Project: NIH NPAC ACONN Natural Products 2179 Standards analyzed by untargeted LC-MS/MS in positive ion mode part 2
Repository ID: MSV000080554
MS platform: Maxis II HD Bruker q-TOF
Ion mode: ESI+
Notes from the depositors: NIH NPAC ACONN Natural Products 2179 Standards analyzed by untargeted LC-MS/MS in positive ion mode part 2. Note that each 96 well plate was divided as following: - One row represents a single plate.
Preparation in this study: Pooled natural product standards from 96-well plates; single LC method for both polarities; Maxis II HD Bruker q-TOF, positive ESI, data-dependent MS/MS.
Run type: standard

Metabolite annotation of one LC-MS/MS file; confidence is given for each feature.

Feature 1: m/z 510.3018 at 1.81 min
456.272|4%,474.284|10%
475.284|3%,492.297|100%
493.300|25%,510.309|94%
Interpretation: C27H44NO8+; most likely C27H43NO8 as [M+H]+. No structure assigned. Confidence 1.00.
Chance of each structure for C27H43NO8 [M+H]+: CC1CCC2N(C1)CC1C(C(O)C(O)C3(O)C1CC14OC5(O)C(O)CCC1(C)C5CC(O)C34)C2(C)O: 0.21; CC1CCC2N(C1)CC1C(C(O)C(O)C3(O)C1CCC14OC5(O)C(O)CCC1C5CC(O)C43)C2(C)O: 0.10; CC1CCC2N(C1)CC1C3(O)CC4(O)C(CCC5C(=O)C(O)CCC54C)C3(O)CC(O)C1(O)C2(C)O: 0.05; not listed: 0.64

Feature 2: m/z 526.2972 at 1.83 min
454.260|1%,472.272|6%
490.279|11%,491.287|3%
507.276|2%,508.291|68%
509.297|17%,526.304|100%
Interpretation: Composition C27H44NO9+; not identified further. Confidence 0.98.
Chance of each structure for C27H43NO9 [M+H]+: Protoverine, CC1CCC2N(C1)CC1C(C(O)C(O)C3(O)C1CC14OC5(O)C(O)CCC1(C)C5C(O)C(O)C34)C2(C)O: 0.41; not listed: 0.59

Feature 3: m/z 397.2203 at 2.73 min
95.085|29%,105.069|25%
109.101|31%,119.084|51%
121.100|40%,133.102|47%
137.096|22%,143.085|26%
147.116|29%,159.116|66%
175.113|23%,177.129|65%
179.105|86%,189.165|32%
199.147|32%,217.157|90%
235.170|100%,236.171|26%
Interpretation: C21H33O7+; most likely C21H32O7 as [M+H]+. No structure assigned. Confidence 0.92.

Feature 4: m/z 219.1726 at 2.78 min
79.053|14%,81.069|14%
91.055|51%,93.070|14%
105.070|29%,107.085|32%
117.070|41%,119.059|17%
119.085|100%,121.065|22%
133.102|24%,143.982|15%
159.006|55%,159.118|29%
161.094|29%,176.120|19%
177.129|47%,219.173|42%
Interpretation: Composition C15H23O+; not identified further. Confidence 0.99.

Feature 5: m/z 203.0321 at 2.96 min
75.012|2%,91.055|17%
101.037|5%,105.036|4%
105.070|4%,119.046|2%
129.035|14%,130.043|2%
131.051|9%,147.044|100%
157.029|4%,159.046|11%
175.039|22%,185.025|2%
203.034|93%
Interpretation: C11H7O4+; most likely C11H6O4 as [M+H]+. No structure assigned. Class: Coumarins and derivatives. Confidence 0.96.
Chance of each structure for C11H6O4 [M+H]+: Xanthotoxol, O=c1ccc2cc3ccoc3c(O)c2o1: 0.30; Bergaptol, O=c1ccc2c(O)c3ccoc3cc2o1: 0.08; not listed: 0.62

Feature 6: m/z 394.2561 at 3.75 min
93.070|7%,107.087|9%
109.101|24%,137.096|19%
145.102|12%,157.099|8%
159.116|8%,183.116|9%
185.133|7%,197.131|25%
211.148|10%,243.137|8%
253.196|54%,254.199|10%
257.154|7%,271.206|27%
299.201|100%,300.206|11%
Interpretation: C22H36NO5+; most likely C22H32O5 as [M+NH4]+. No structure assigned. Confidence 0.95.

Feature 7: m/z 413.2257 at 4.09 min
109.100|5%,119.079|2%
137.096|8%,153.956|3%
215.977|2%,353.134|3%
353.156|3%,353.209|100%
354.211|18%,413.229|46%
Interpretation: C23H34NaO5+; most likely C23H34O5 as [M+Na]+. No structure assigned. Confidence 0.92.
Chance of each structure for C23H34O5 [M+Na]+: COC12CC3C(CC(OC(C)=O)C4C(C)(C)CCCC34C)C(C)C1=CC(=O)O2: 0.18; COCC1C(=O)OC2C=C(C)CC(OC(C)=O)C=C(C)CCC=C(C)CCC21: 0.11; not listed: 0.71
